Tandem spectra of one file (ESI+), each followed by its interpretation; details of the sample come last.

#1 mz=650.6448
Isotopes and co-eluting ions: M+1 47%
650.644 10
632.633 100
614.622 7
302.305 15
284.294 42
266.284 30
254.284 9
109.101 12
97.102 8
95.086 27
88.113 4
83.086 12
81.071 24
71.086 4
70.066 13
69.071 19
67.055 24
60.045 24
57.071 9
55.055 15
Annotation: Main product ions: 632.633 C42H82NO2+, 284.294 C18H38NO+. Ion C42H84NO3+, likely [M+H]+ of C42H83NO3; structure open. Likely class: Sphingolipids. Confidence 0.96. Retention time: 860 s. Energy setting: 40.

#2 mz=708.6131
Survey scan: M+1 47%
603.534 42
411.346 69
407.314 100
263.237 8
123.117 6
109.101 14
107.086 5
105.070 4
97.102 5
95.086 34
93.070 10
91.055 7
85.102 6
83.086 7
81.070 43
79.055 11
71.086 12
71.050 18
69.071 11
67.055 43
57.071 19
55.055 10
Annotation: Fragments: 407.314 C25H43O4+, 67.055 C5H7+. Ion C43H82NO6+, likely [M+NH4]+ of C43H78O6; structure open. Likely class: Glycerolipids. Confidence 0.94. Retention time: 864 s. Energy setting: 40.

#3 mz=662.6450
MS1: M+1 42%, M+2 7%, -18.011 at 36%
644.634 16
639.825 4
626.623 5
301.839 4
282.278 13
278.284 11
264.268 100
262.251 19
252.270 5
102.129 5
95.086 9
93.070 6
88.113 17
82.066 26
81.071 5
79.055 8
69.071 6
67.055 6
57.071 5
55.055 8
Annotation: Assigned ions: 644.634 C43H82NO2+, 264.268 C18H34N+, 88.113 C5H14N+, 82.066 C5H8N+. Head-group and chain ions give ceramide: Cer 18:1;O2/25:1, C43H83NO3, [M+H]+. Retention time: 864 s. Energy setting: 40.

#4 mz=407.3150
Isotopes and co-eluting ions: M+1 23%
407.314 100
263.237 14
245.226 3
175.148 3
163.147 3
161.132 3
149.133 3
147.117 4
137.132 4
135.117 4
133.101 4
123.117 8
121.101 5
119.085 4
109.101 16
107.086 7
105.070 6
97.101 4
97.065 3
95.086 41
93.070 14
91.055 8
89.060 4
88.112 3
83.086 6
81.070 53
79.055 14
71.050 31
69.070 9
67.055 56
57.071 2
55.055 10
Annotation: Main product ions: 81.070 C6H9+, 67.055 C5H7+. Ion formula C25H43O4+; adduct and structure open. Confidence 1.00. May be an in-source fragment of scan 2. Retention time: 864 s. Energy setting: 40.

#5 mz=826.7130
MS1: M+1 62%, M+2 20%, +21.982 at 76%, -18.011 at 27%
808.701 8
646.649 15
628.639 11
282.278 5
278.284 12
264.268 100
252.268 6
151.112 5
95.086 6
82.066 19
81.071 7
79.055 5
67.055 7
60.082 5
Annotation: Assigned ions: 646.649 C43H84NO2+, 278.284 C19H36N+, 264.268 C18H34N+, 82.066 C5H8N+. [M+H]+ of HexCer 18:1;O2/25:0, C49H95NO8 (rule-based lipid annotation). Retention time: 865 s. Energy setting: 40.

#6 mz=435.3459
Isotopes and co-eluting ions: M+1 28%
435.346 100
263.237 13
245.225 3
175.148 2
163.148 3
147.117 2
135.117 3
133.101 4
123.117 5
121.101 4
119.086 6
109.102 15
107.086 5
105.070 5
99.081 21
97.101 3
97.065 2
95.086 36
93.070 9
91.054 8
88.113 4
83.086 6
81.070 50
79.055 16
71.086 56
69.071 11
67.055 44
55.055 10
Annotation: Assigned ions: 81.070 C6H9+, 71.086 C5H11+, 67.055 C5H7+. Tentative composition C27H47O4+. Retention time: 861 s. Energy setting: 40.

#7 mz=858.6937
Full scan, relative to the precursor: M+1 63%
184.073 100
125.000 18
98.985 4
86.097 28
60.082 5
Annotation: Peaks explained: 184.073 C5H15NO4P+, 125.000 C2H6O4P+, 86.097 C5H12N+. PC 41:1, C49H96NO8P, [M+H]+; phosphatidylcholine by its class-specific fragments. Only the total of carbons and double bonds is known. Retention time: 863 s. Energy setting: 40.

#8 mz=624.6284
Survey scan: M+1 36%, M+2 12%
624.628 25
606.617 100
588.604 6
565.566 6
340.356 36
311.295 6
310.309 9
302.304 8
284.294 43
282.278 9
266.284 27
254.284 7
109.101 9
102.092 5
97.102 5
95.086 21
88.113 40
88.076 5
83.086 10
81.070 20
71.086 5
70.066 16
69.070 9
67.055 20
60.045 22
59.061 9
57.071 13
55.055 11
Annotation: Fragments: 606.617 C40H80NO2+, 340.356 C22H46NO+, 284.294 C18H38NO+, 266.284 C18H36N+. Level 3: C40H81NO3 | [M+H]+ | Cer 40:0;O2 or isomer. Belongs to ceramide. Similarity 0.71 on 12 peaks. Retention time: 861 s. Energy setting: 40.

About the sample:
Source: Mus musculus
Acquired on: Thermo Q Exactive Plus Orbitrap
Method: positive ion mode, reversed phase C18
Treatment: sham surgery (control)
Time: 2 weeks post-surgery
Genotype: Fgf21 floxed control (wild type)
Material: heart
Sample metadata: sample source: Heart
Study: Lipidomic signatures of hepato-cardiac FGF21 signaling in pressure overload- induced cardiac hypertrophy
